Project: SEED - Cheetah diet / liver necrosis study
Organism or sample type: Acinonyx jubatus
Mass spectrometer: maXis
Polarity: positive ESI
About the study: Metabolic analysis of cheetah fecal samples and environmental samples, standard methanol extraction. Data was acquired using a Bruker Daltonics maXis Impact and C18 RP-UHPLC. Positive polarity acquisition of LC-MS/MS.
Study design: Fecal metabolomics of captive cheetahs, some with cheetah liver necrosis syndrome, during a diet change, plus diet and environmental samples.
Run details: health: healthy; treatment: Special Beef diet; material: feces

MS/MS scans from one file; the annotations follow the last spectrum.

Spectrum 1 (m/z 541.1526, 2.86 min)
(541.1525 100%) (precursor)
(481.1354 2%)
(431.2098 2%)
(279.0615 2%) (C13H7N6O2+)
(223.0747 3%)
(209.1271 2%)
(203.0522 2%)
(179.0606 2%)
(178.0576 3%)
(177.0558 15%)
(174.0918 2%)
(173.0910 6%)
(155.1182 2%) (C8H15N2O+)
(147.0750 2%)
(145.0258 2%)
(136.0760 2%)
(129.1008 4%)
(128.0707 2%) (C6H10NO2+)
(116.0699 3%) (C5H10NO2+)
(115.0860 2%) (C5H11N2O+)
(72.0811 3%) (C4H10N+)
(70.0656 5%) (C4H8N+)
Spectrum 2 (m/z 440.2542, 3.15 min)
(440.2551 17%) (precursor)
(438.2642 4%)
(420.2742 9%)
(295.2193 10%)
(294.2166 43%) (C16H28N3O2+)
(278.1973 6%)
(277.1922 24%)
(223.1437 6%) (C12H19N2O2+)
(218.1158 4%)
(207.1217 16%)
(206.1172 100%) (C12H16NO2+)
(205.1324 6%) (C12H17N2O+)
(148.0479 15%)
(147.0442 84%) (C9H7O2+)
(136.0755 7%)
(120.0821 7%)
(119.0487 7%) (C8H7O+)
(116.0695 4%)
(110.0708 5%)
(107.0494 8%)
(72.0800 6%) (C4H10N+)
(70.0640 5%)
Spectrum 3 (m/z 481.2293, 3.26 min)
(479.2411 13%)
(354.2305 10%)
(263.1042 5%)
(254.1215 9%)
(253.1185 46%) (C12H17N2O4+)
(235.1095 6%)
(229.1181 31%) (C10H17N2O4+)
(207.1108 17%)
(202.1239 13%)
(201.1235 100%) (C9H17N2O3+)
(193.1242 8%)
(187.1450 10%)
(184.0976 7%)
(173.0947 7%)
(167.0895 8%)
(166.0853 51%) (C9H12NO2+)
(155.1175 7%) (C8H15N2O+)
(147.1148 11%)
(136.0765 9%)
(120.0796 27%) (C8H10N+)
(116.0713 7%) (C5H10NO2+)
(86.0955 27%) (C5H12N+)
Spectrum 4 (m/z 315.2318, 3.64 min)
(297.2243 11%)
(256.2155 19%)
(255.2109 100%) (C19H27+ (loss of C2H4O2))
(253.1979 13%)
(243.1737 9%) (C17H23O+ (loss of C4H8O))
(187.1467 10%) (C14H19+)
(185.1327 20%) (C14H17+)
(173.1324 34%) (C13H17+)
(171.1181 21%)
(161.1323 48%) (C12H17+)
(159.1165 35%) (C12H15+)
(157.1010 16%) (C12H13+)
(147.1164 48%) (C11H15+)
(145.1009 33%) (C11H13+)
(143.0867 12%)
(133.1017 11%) (C10H13+)
(131.0847 21%) (C10H11+)
(119.0863 16%)
(107.0852 16%) (C8H11+)
(105.0699 15%) (C8H9+)
(95.0847 18%) (C7H11+)
(93.0702 9%) (C7H9+)
Spectrum 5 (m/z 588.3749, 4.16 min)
(558.0184 4%)
(509.1888 5%)
(467.2374 5%)
(466.2341 11%)
(393.2112 3%)
(344.1726 13%) (C19H24N2O4+•)
(343.1655 100%) (C19H23N2O4+)
(341.1593 4%)
(328.2264 5%) (C21H30NO2+)
(262.1604 3%)
(261.1590 9%) (C15H21N2O2+)
(233.1653 17%)
(216.1440 5%)
(215.1394 31%) (C10H19N2O3+)
(120.0791 7%)
Spectrum 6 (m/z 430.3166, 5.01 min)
(430.3167 100%) (precursor)
(428.3007 7%)
(413.2623 9%)
(353.2322 13%) (C20H33O5+ (loss of C3H11NO))
(227.2022 6%)
(210.1930 5%)
(209.1899 17%) (C14H25O+)
(192.1829 6%)
(191.1799 20%) (C14H23+)
(155.1430 5%) (C10H19O+)
(149.1321 9%) (C11H17+)
(145.0497 5%) (C6H9O4+)
(144.1033 8%)
(135.1154 10%)
(123.1181 5%)
(121.1019 18%) (C9H13+)
(109.1007 13%) (C8H13+)
(107.0854 9%) (C8H11+)
(97.0640 6%) (C6H9O+)
(95.0847 8%) (C7H11+)
(93.0698 8%) (C7H9+)
(85.0281 10%) (C4H5O2+)
Spectrum 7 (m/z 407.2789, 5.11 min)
(371.2576 23%) (C24H35O3+ (loss of 2 H2O))
(354.2531 29%)
(353.2479 83%) (C24H33O2+ (loss of 3 H2O))
(343.2641 31%)
(336.2377 13%)
(335.2374 49%) (C24H31O+ (loss of H8O4))
(325.2527 25%) (C23H33O+ (loss of CH6O4))
(307.2411 13%) (C23H31+)
(229.1948 16%) (C17H25+)
(215.1810 13%)
(214.1666 18%)
(213.1636 100%) (C16H21+)
(201.1638 12%) (C15H21+)
(187.1481 15%) (C14H19+)
(171.1173 16%) (C13H15+)
(159.1165 16%) (C12H15+)
(157.1013 33%) (C12H13+)
(145.1012 28%) (C11H13+)
(141.0911 40%) (C8H13O2+)
(131.0852 49%) (C10H11+)
(125.0595 25%) (C7H9O2+)
(105.0701 14%) (C8H9+)
Spectrum 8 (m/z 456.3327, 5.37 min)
(456.3307 100%) (precursor)
(381.3120 9%)
(361.2375 10%) (C22H33O4+ (loss of C3H13NO2))
(277.2179 23%)
(259.2061 15%)
(241.1930 7%)
(181.1252 9%)
(165.1285 9%)
(161.1319 17%) (C12H17+)
(159.1139 7%)
(147.1162 10%) (C11H15+)
(145.1038 9%)
(144.1011 11%) (C7H14NO2+)
(135.1168 35%) (C10H15+)
(133.1003 8%) (C10H13+)
(131.0855 8%) (C10H11+)
(121.1008 23%) (C9H13+)
(109.1013 10%) (C8H13+)
(107.0865 7%)
(95.0846 10%) (C7H11+)
(85.0286 33%) (C4H5O2+)
(81.0707 8%)
Spectrum 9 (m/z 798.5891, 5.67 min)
(605.8988 9%)
(605.3972 12%)
(431.2775 3%)
(414.2696 9%)
(413.2668 100%) (C26H37O4+)
(410.7609 3%)
(410.2587 8%)
(401.7553 3%)
(401.2549 5%)
(392.2874 15%)
(391.2845 55%) (C24H39O4+)
(374.2775 13%)
(373.2741 47%) (C24H37O3+)
(356.2674 6%)
(355.2635 22%) (C24H35O2+)
(337.2539 5%)
(309.2574 10%) (C23H33+)
Spectrum 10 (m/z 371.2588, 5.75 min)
(356.2673 17%)
(355.2620 100%)
(337.2515 12%)
(261.1844 22%) (C17H25O2+)
(247.1692 18%) (C16H23O2+)
(227.1800 13%)
(213.1625 16%) (C16H21+)
(211.1476 14%) (C16H19+)
(199.1471 27%) (C15H19+)
(173.1319 19%) (C13H17+)
(171.1155 12%) (C13H15+)
(161.1331 17%) (C12H17+)
(159.1166 45%) (C12H15+)
(147.1175 24%)
(145.1021 31%)
(135.1161 11%) (C10H15+)
(133.1005 20%) (C10H13+)
(119.0865 16%)
(109.1006 12%) (C8H13+)
(107.0855 14%) (C8H11+)
(105.0697 14%) (C8H9+)
(85.0285 44%)
Spectrum 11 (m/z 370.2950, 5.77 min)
(370.2915 16%) (precursor)
(356.2671 20%)
(355.2624 100%)
(337.2547 15%)
(313.2386 12%)
(268.2642 27%)
(261.1843 20%)
(213.1628 25%)
(199.1463 18%)
(187.1495 12%)
(185.1343 12%)
(173.1326 18%) (C13H17+)
(159.1171 27%) (C12H15+)
(157.1001 13%) (C12H13+)
(147.1168 12%) (C11H15+)
(145.1002 18%) (C11H13+)
(133.1003 20%) (C10H13+)
(121.1006 12%) (C9H13+)
(119.0856 21%) (C9H11+)
(107.0843 15%) (C8H11+)
(105.0694 14%) (C8H9+)
(85.0278 55%) (C4H5O2+)
Spectrum 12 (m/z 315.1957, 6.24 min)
(315.1970 16%) (precursor)
(269.1922 4%)
(227.1436 9%)
(213.1276 21%) (C15H17O+)
(209.1320 7%) (C16H17+)
(200.1179 3%)
(199.1125 12%)
(197.1304 4%)
(188.1155 16%)
(187.1113 100%) (C13H15O+)
(173.0964 4%) (C12H13O+)
(171.1149 3%)
(171.0807 12%) (C12H11O+)
(159.1158 3%) (C12H15+)
(157.0651 7%) (C11H9O+)
(149.0609 6%)
(147.0802 11%) (C10H11O+)
(145.0641 12%) (C10H9O+)
(143.0858 3%) (C11H11+)
(131.0861 9%) (C10H11+)
(129.0680 4%)
(105.0318 6%)

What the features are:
1 (541.1526): Ion C23H23FN8O5P+; neutral C23H22FN8O5P, RDBE 17; structure open.
2 (440.2542): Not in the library, but it fragments like Dicoumaroyl Spermidine (O=C(C=Cc1ccc(O)cc1)NCCCCNCCCNC(=O)C=Cc1ccc(O)cc1) offset by +2.0157 = +H2. Formula C25H33N3O4, [M+H]+. The link is tentative.
3 (481.2293): Ion formula C22H33N4O8+; adduct and structure open. Class: Polypeptides. Possibly formed in the source.
4 (315.2318): Ion formula C21H31O2+; adduct and structure open. Class: Steroids and steroid derivatives.
5 (588.3749): Ion C31H50N5O6+, likely [M+H]+ of C31H49N5O6; structure open.
Candidates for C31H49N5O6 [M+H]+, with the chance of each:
  CCC(C)C(NC(=O)C(N)Cc1ccccc1)C(=O)NC(C(=O)N1CCCC1C(=O)NC(C(=O)O)C(C)C)C(C)CC (in silico) 7%
  CC(C)CC(NC(=O)C(N)Cc1ccccc1)C(=O)NC(CC(C)C)C(=O)N1CCCC1C(=O)NC(C(=O)O)C(C)C (in silico) 5%
  none of these 88%
6 (430.3166): Ion formula C23H44NO6+; adduct and structure open. Class: Fatty Acyls.
7 (407.2789): Ion C24H39O5+, likely [M+H]+ of C24H38O5; structure open. Class: Steroids and steroid derivatives.
Candidates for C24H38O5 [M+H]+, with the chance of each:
  CC(CCC(=O)O)C1CCC2C3C(=CC(O)C12C)C1(C)CCC(O)CC1CC3O 10%
  3alpha,12beta-Dihydroxy-11-oxo-5beta-cholan-24-oic Acid, CC(CCC(=O)O)C1CCC2C3CCC4CC(O)CCC4(C)C3C(=O)C(O)C12C 6%
  CC(CCC(=O)O)C1CCC2C3C(O)CC4CC(O)CCC4(C)C3C(=O)CC12C 3%
  none of these 81%
8 (456.3327): [M+H]+ of CAR 18:2;O2, C25H45NO6 (rule-based lipid annotation).
9 (798.5891): Ion formula C48H80NO8+; adduct and structure open. Another ion of the same compound would help confirm this.
10 (371.2588): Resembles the [M+H-2H2O]+ spectrum of 6a,12a-Dihydroxylithocholic acid (CC(CCC(=O)O)C1CCC2C3CC(O)C4CC(O)CCC4(C)C3CC(O)C12C, m/z 373.2737); the precursor differs by -H2. Ion formula C24H35O3+. The formula is firmer than the structure.
11 (370.2950): Level 3: CAR 14:1 | C21H39NO4 | [M+H]+.
12 (315.1957): Level 2: 1,4a-dimethyl-9-oxo-7-propan-2-yl-3,4,10,10a-tetrahydro-2H-phenanthrene-1-carboxylic acid | C20H26O3 | [M+H]+ | C1CC(C)(C(=O)O)C2CC(=O)c3cc(C(C)C)ccc3C2(C)C1. Class: Prenol lipids.
